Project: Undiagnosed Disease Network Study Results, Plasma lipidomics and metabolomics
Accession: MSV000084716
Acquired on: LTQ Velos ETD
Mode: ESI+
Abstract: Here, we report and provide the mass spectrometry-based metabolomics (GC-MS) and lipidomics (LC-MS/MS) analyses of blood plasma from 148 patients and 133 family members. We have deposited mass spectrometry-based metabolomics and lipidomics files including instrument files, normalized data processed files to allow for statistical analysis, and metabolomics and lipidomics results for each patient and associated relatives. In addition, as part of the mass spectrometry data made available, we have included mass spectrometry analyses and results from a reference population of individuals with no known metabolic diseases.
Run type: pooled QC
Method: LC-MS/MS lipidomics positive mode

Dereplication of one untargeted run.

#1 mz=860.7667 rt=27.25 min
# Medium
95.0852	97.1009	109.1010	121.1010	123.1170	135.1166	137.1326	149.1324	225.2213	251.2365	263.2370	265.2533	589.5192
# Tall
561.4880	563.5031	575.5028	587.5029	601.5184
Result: triacylglycerol; TG 51:3; C54H98O6; [M+NH4]+. Only the total of carbons and double bonds is known.
Assigned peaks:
  95.0852 C7H11+
  97.1009 C7H13+
  109.1010 C8H13+
  121.1010 C9H13+
  123.1170 C9H15+
  135.1166 C10H15+
  137.1326 C10H17+
  149.1324 C11H17+
  225.2213 C15H29O+
  251.2365 C17H31O+
  263.2370 C18H31O+
  265.2533 C18H33O+
  561.4880 C36H65O4+
  563.5031 C36H67O4+
  575.5028 C37H67O4+
  587.5029 C38H67O4+
  589.5192 C38H69O4+
  601.5184 C39H69O4+

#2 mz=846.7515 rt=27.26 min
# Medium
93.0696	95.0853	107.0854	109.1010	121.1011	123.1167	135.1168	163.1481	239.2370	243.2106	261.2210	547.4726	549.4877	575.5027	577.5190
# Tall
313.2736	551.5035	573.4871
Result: Level 3: TG 50:3 | C53H96O6 | [M+NH4]+.
Assigned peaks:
  93.0696 C7H9+
  95.0853 C7H11+
  107.0854 C8H11+
  109.1010 C8H13+
  121.1011 C9H13+
  123.1167 C9H15+
  135.1168 C10H15+
  163.1481 C12H19+
  239.2370 C16H31O+
  243.2106 C18H27+
  261.2210 C18H29O+
  313.2736 C19H37O3+
  547.4726 C35H63O4+
  549.4877 C35H65O4+
  551.5035 C35H67O4+
  573.4871 C37H65O4+
  575.5027 C37H67O4+
  577.5190 C37H69O4+

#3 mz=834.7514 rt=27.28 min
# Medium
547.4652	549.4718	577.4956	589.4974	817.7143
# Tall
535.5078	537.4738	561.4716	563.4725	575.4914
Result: Ion formula C52H100NO6+; adduct and structure open. Estimated probability 0.91.
Assigned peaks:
  535.5078 C35H67O3+
  549.4718 C34H63NO4+•
  561.4716 C35H63NO4+•
  575.4914 C36H65NO4+•

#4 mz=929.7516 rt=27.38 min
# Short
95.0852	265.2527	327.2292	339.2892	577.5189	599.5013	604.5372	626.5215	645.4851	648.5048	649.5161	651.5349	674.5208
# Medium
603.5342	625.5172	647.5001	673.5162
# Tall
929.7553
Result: Ion formula probably C59H102NaO6+.
Assigned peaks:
  95.0852 C7H11+
  265.2527 C18H33O+
  327.2292 C20H32NaO2+
  339.2892 C21H39O3+
  645.4851 C41H66NaO4+
  673.5162 C43H70NaO4+
  929.7553 precursor

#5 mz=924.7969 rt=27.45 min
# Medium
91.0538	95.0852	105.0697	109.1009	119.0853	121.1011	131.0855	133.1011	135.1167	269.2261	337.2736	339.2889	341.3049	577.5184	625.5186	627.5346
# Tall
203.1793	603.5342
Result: Lipid: TG 56:6 (C59H102O6, [M+NH4]+).
Assigned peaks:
  91.0538 C7H7+
  95.0852 C7H11+
  105.0697 C8H9+
  109.1009 C8H13+
  119.0853 C9H11+
  121.1011 C9H13+
  131.0855 C10H11+
  133.1011 C10H13+
  135.1167 C10H15+
  203.1793 C15H23+
  269.2261 C20H29+
  337.2736 C21H37O3+
  339.2889 C21H39O3+
  341.3049 C21H41O3+
  577.5184 C37H69O4+
  603.5342 C39H71O4+
  625.5186 C41H69O4+
  627.5346 C41H71O4+

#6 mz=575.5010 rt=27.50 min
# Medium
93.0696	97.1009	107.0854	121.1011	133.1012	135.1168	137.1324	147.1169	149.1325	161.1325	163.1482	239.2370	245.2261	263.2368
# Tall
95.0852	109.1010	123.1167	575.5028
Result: Ion formula C37H67O4+; adduct and structure open. Class: Glycerolipids. Estimated probability 0.99.
Assigned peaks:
  93.0696 C7H9+
  95.0852 C7H11+
  97.1009 C7H13+
  107.0854 C8H11+
  109.1010 C8H13+
  121.1011 C9H13+
  123.1167 C9H15+
  133.1012 C10H13+
  135.1168 C10H15+
  137.1324 C10H17+
  147.1169 C11H15+
  149.1325 C11H17+
  161.1325 C12H17+
  163.1482 C12H19+
  239.2370 C16H31O+
  245.2261 C18H29+
  263.2368 C18H31O+
  575.5028 precursor

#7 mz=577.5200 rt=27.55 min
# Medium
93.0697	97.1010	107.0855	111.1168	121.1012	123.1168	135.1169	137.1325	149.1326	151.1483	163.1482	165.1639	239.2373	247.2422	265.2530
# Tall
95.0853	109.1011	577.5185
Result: Ion formula C37H69O4+; adduct and structure open. Class: Glycerolipids. Estimated probability 1.00.
Assigned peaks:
  93.0697 C7H9+
  95.0853 C7H11+
  97.1010 C7H13+
  107.0855 C8H11+
  109.1011 C8H13+
  111.1168 C8H15+
  121.1012 C9H13+
  123.1168 C9H15+
  135.1169 C10H15+
  137.1325 C10H17+
  149.1326 C11H17+
  151.1483 C11H19+
  163.1482 C12H19+
  165.1639 C12H21+
  239.2373 C16H31O+
  247.2422 C18H31+
  265.2530 C18H33O+
  577.5185 precursor

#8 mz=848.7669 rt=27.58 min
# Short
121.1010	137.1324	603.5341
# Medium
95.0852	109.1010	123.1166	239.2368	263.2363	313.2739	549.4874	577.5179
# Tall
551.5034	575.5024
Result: triacylglycerol; TG 50:2; C53H98O6; [M+NH4]+.
Assigned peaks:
  95.0852 C7H11+
  109.1010 C8H13+
  121.1010 C9H13+
  123.1166 C9H15+
  137.1324 C10H17+
  239.2368 C16H31O+
  263.2363 C18H31O+
  313.2739 C19H37O3+
  549.4874 C35H65O4+
  551.5034 C35H67O4+
  575.5024 C37H67O4+
  577.5179 C37H69O4+
  603.5341 C39H71O4+

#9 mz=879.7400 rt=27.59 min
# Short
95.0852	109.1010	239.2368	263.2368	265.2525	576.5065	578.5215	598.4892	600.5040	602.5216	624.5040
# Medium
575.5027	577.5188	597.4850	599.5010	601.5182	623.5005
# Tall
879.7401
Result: Likely formula C55H100O6 ([M+Na]+, ion C55H100NaO6+). Estimated probability 0.99.
Assigned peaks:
  95.0852 C7H11+
  109.1010 C8H13+
  239.2368 C16H31O+
  263.2368 C18H31O+
  265.2525 C18H33O+
  623.5005 C39H68NaO4+
  879.7401 precursor

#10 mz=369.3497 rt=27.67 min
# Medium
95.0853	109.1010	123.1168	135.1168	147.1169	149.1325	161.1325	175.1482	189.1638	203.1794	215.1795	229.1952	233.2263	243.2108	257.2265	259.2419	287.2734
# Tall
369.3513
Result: Ion formula C27H45+; adduct and structure open. Class: Steroids and steroid derivatives. Estimated probability 1.00.
Assigned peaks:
  95.0853 C7H11+
  109.1010 C8H13+
  123.1168 C9H15+
  135.1168 C10H15+
  147.1169 C11H15+
  149.1325 C11H17+
  161.1325 C12H17+
  175.1482 C13H19+
  189.1638 C14H21+
  203.1794 C15H23+
  215.1795 C16H23+
  229.1952 C17H25+
  233.2263 C17H29+
  243.2108 C18H27+
  257.2265 C19H29+
  259.2419 C19H31+
  287.2734 C21H35+ (C6H10 lost)
  369.3513 precursor

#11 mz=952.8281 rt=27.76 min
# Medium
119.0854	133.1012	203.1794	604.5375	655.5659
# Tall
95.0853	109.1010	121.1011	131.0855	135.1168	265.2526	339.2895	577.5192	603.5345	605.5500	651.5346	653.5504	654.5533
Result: triacylglycerol; TG 58:6; C61H106O6; [M+NH4]+.
Assigned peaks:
  95.0853 C7H11+
  109.1010 C8H13+
  119.0854 C9H11+
  121.1011 C9H13+
  131.0855 C10H11+
  133.1012 C10H13+
  135.1168 C10H15+
  203.1794 C15H23+
  265.2526 C18H33O+
  339.2895 C21H39O3+
  577.5192 C37H69O4+
  603.5345 C39H71O4+
  605.5500 C39H73O4+
  651.5346 C43H71O4+
  653.5504 C43H73O4+
  655.5659 C43H75O4+

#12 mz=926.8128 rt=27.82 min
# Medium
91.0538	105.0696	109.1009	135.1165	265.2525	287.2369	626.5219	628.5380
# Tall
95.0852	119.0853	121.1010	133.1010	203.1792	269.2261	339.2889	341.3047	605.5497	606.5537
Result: [M+NH4]+ of TG 56:5, C59H104O6 (rule-based lipid annotation).
Assigned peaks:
  91.0538 C7H7+
  95.0852 C7H11+
  105.0696 C8H9+
  109.1009 C8H13+
  119.0853 C9H11+
  121.1010 C9H13+
  133.1010 C10H13+
  135.1165 C10H15+
  203.1792 C15H23+
  265.2525 C18H33O+
  269.2261 C20H29+
  287.2369 C20H31O+
  339.2889 C21H39O3+
  341.3047 C21H41O3+
  605.5497 C39H73O4+

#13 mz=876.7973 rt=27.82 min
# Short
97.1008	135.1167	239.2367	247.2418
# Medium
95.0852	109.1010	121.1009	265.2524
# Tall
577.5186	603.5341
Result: triacylglycerol; TG 52:2; C55H102O6; [M+NH4]+.
Assigned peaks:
  95.0852 C7H11+
  97.1008 C7H13+
  109.1010 C8H13+
  121.1009 C9H13+
  135.1167 C10H15+
  239.2367 C16H31O+
  247.2418 C18H31+
  265.2524 C18H33O+
  577.5186 C37H69O4+
  603.5341 C39H71O4+

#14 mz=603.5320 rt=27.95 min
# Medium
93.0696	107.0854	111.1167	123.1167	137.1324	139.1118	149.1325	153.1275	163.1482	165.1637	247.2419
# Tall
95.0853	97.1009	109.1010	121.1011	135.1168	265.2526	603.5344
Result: Ion formula C39H71O4+; adduct and structure open. Class: Glycerolipids. Estimated probability 1.00.
Assigned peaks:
  93.0696 C7H9+
  95.0853 C7H11+
  97.1009 C7H13+
  107.0854 C8H11+
  109.1010 C8H13+
  111.1167 C8H15+
  121.1011 C9H13+
  123.1167 C9H15+
  135.1168 C10H15+
  137.1324 C10H17+
  139.1118 C9H15O+
  149.1325 C11H17+
  153.1275 C10H17O+
  163.1482 C12H19+
  165.1637 C12H21+
  247.2419 C18H31+
  265.2526 C18H33O+
  603.5344 precursor

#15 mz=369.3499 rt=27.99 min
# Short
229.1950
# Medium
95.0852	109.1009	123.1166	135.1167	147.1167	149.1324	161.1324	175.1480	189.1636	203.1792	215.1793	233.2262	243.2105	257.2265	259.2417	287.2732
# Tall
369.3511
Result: Ion formula C27H45+; adduct and structure open. Class: Steroids and steroid derivatives. Estimated probability 1.00.
Assigned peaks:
  95.0852 C7H11+
  109.1009 C8H13+
  123.1166 C9H15+
  135.1167 C10H15+
  147.1167 C11H15+
  149.1324 C11H17+
  161.1324 C12H17+
  175.1480 C13H19+
  189.1636 C14H21+
  203.1792 C15H23+
  215.1793 C16H23+
  229.1950 C17H25+
  233.2262 C17H29+
  243.2105 C18H27+
  257.2265 C19H29+
  259.2417 C19H31+
  287.2732 C21H35+ (C6H10 lost)
  369.3511 precursor

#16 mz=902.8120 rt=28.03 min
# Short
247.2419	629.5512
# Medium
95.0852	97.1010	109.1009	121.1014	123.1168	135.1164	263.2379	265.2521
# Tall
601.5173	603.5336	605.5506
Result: Level 3: TG 54:3 | C57H104O6 | [M+NH4]+.
Assigned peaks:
  95.0852 C7H11+
  97.1010 C7H13+
  109.1009 C8H13+
  121.1014 C9H13+
  123.1168 C9H15+
  135.1164 C10H15+
  247.2419 C18H31+
  263.2379 C18H31O+
  265.2521 C18H33O+
  601.5173 C39H69O4+
  603.5336 C39H71O4+
  605.5506 C39H73O4+
  629.5512 C41H73O4+

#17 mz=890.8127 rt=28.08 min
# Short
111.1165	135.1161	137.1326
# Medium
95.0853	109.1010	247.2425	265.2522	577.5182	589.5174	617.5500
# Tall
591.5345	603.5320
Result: Level 3: TG 53:2 | C56H104O6 | [M+NH4]+.
Assigned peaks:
  95.0853 C7H11+
  109.1010 C8H13+
  111.1165 C8H15+
  135.1161 C10H15+
  137.1326 C10H17+
  247.2425 C18H31+
  265.2522 C18H33O+
  577.5182 C37H69O4+
  589.5174 C38H69O4+
  591.5345 C38H71O4+
  603.5320 C39H71O4+
  617.5500 C40H73O4+

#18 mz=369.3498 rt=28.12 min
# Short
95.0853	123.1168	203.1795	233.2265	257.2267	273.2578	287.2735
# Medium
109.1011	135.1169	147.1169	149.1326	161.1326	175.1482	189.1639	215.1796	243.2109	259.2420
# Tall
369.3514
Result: Ion formula C27H45+; adduct and structure open. Estimated probability 1.00.
Assigned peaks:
  95.0853 C7H11+
  109.1011 C8H13+
  123.1168 C9H15+
  135.1169 C10H15+
  147.1169 C11H15+
  149.1326 C11H17+
  161.1326 C12H17+
  175.1482 C13H19+
  189.1639 C14H21+
  203.1795 C15H23+
  215.1796 C16H23+
  233.2265 C17H29+
  243.2109 C18H27+
  257.2267 C19H29+
  259.2420 C19H31+
  273.2578 C20H33+ (C7H12 lost)
  287.2735 C21H35+ (C6H10 lost)
  369.3514 precursor

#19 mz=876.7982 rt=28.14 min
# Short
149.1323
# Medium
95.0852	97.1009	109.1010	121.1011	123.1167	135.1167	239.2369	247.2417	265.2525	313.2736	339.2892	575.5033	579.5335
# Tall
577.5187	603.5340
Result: Lipid: TG 52:2 (C55H102O6, [M+NH4]+).
Assigned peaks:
  95.0852 C7H11+
  97.1009 C7H13+
  109.1010 C8H13+
  121.1011 C9H13+
  123.1167 C9H15+
  135.1167 C10H15+
  149.1323 C11H17+
  239.2369 C16H31O+
  247.2417 C18H31+
  265.2525 C18H33O+
  313.2736 C19H37O3+
  339.2892 C21H39O3+
  575.5033 C37H67O4+
  577.5187 C37H69O4+
  579.5335 C37H71O4+
  603.5340 C39H71O4+

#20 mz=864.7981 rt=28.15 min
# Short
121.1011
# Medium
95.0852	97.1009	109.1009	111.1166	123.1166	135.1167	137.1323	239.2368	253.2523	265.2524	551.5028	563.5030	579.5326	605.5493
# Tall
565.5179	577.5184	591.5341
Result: Level 3: TG 51:1 | C54H102O6 | [M+NH4]+.
Assigned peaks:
  95.0852 C7H11+
  97.1009 C7H13+
  109.1009 C8H13+
  111.1166 C8H15+
  121.1011 C9H13+
  123.1166 C9H15+
  135.1167 C10H15+
  137.1323 C10H17+
  239.2368 C16H31O+
  253.2523 C17H33O+
  265.2524 C18H33O+
  551.5028 C35H67O4+
  563.5030 C36H67O4+
  565.5179 C36H69O4+
  577.5184 C37H69O4+
  579.5326 C37H71O4+
  591.5341 C38H71O4+
  605.5493 C39H73O4+

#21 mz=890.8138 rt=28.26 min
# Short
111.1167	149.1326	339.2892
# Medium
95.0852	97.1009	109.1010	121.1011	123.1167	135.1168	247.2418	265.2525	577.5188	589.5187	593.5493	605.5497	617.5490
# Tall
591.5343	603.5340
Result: Lipid: TG 53:2 (C56H104O6, [M+NH4]+). Sum composition; the individual chains are not resolved.
Assigned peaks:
  95.0852 C7H11+
  97.1009 C7H13+
  109.1010 C8H13+
  111.1167 C8H15+
  121.1011 C9H13+
  123.1167 C9H15+
  135.1168 C10H15+
  149.1326 C11H17+
  247.2418 C18H31+
  265.2525 C18H33O+
  339.2892 C21H39O3+
  577.5188 C37H69O4+
  589.5187 C38H69O4+
  591.5343 C38H71O4+
  593.5493 C38H73O4+
  603.5340 C39H71O4+
  605.5497 C39H73O4+
  617.5490 C40H73O4+

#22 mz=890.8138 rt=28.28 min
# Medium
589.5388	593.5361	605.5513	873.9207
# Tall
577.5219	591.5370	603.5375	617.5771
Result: Ion formula C56H108NO6+; adduct and structure open. Class: Glycerolipids. Estimated probability 1.00.
Assigned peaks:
  577.5219 C37H69O4+
  589.5388 C35H73O6+
  591.5370 C38H71O4+
  603.5375 C39H71O4+
  605.5513 C39H73O4+
  617.5771 C40H75NO3+•

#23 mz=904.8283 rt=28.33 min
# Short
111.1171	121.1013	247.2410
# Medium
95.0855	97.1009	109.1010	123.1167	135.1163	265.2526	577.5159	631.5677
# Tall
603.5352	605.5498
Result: Lipid: TG 54:2 (C57H106O6, [M+NH4]+).
Assigned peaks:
  95.0855 C7H11+
  97.1009 C7H13+
  109.1010 C8H13+
  111.1171 C8H15+
  121.1013 C9H13+
  123.1167 C9H15+
  135.1163 C10H15+
  247.2410 C18H31+
  265.2526 C18H33O+
  577.5159 C37H69O4+
  603.5352 C39H71O4+
  605.5498 C39H73O4+
  631.5677 C41H75O4+

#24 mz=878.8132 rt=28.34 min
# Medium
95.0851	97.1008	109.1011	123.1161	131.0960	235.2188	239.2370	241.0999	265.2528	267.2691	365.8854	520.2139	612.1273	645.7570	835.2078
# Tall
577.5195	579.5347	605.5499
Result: Lipid: TG 52:1 (C55H104O6, [M+NH4]+).
Assigned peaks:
  95.0851 C7H11+
  97.1008 C7H13+
  109.1011 C8H13+
  123.1161 C9H15+
  239.2370 C16H31O+
  265.2528 C18H33O+
  267.2691 C18H35O+
  577.5195 C37H69O4+
  579.5347 C37H71O4+
  605.5499 C39H73O4+

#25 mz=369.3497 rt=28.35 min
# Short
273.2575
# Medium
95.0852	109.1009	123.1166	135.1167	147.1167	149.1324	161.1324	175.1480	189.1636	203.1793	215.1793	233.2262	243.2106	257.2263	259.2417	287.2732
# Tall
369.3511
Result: Ion formula C27H45+; adduct and structure open. Class: Steroids and steroid derivatives. Estimated probability 1.00.
Assigned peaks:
  95.0852 C7H11+
  109.1009 C8H13+
  123.1166 C9H15+
  135.1167 C10H15+
  147.1167 C11H15+
  149.1324 C11H17+
  161.1324 C12H17+
  175.1480 C13H19+
  189.1636 C14H21+
  203.1793 C15H23+
  215.1793 C16H23+
  233.2262 C17H29+
  243.2106 C18H27+
  257.2263 C19H29+
  259.2417 C19H31+
  273.2575 C20H33+ (C7H12 lost)
  287.2732 C21H35+ (C6H10 lost)
  369.3511 precursor

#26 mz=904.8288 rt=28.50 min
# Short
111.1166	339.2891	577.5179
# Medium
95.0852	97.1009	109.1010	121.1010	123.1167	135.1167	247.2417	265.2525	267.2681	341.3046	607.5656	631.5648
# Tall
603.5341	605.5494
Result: Lipid: TG 54:2 (C57H106O6, [M+NH4]+).
Assigned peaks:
  95.0852 C7H11+
  97.1009 C7H13+
  109.1010 C8H13+
  111.1166 C8H15+
  121.1010 C9H13+
  123.1167 C9H15+
  135.1167 C10H15+
  247.2417 C18H31+
  265.2525 C18H33O+
  267.2681 C18H35O+
  339.2891 C21H39O3+
  341.3046 C21H41O3+
  577.5179 C37H69O4+
  603.5341 C39H71O4+
  605.5494 C39H73O4+
  607.5656 C39H75O4+
  631.5648 C41H75O4+

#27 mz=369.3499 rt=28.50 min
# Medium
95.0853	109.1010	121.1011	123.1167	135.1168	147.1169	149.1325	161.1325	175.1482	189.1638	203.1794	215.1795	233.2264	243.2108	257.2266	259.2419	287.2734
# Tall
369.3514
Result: Ion formula C27H45+; adduct and structure open. Class: Steroids and steroid derivatives. Estimated probability 1.00.
Assigned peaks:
  95.0853 C7H11+
  109.1010 C8H13+
  121.1011 C9H13+
  123.1167 C9H15+
  135.1168 C10H15+
  147.1169 C11H15+
  149.1325 C11H17+
  161.1325 C12H17+
  175.1482 C13H19+
  189.1638 C14H21+
  203.1794 C15H23+
  215.1795 C16H23+
  233.2264 C17H29+
  243.2108 C18H27+
  257.2266 C19H29+
  259.2419 C19H31+
  287.2734 C21H35+ (C6H10 lost)
  369.3514 precursor

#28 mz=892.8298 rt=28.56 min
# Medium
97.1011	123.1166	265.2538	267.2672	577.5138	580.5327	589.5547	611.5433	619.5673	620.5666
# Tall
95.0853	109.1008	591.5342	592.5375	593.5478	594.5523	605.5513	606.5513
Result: Level 3: TG 53:1 | C56H106O6 | [M+NH4]+.
Assigned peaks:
  95.0853 C7H11+
  97.1011 C7H13+
  109.1008 C8H13+
  123.1166 C9H15+
  265.2538 C18H33O+
  267.2672 C18H35O+
  580.5327 C36H70NO4+
  589.5547 C39H73O3+
  591.5342 C38H71O4+
  593.5478 C38H73O4+
  605.5513 C39H73O4+
  619.5673 C40H75O4+

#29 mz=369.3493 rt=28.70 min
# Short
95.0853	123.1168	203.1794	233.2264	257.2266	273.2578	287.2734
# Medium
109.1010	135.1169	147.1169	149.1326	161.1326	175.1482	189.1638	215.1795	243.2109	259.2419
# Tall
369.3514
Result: Ion formula C27H45+; adduct and structure open. Class: Steroids and steroid derivatives. Estimated probability 1.00.
Assigned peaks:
  95.0853 C7H11+
  109.1010 C8H13+
  123.1168 C9H15+
  135.1169 C10H15+
  147.1169 C11H15+
  149.1326 C11H17+
  161.1326 C12H17+
  175.1482 C13H19+
  189.1638 C14H21+
  203.1794 C15H23+
  215.1795 C16H23+
  233.2264 C17H29+
  243.2109 C18H27+
  257.2266 C19H29+
  259.2419 C19H31+
  273.2578 C20H33+ (C7H12 lost)
  287.2734 C21H35+ (C6H10 lost)
  369.3514 precursor
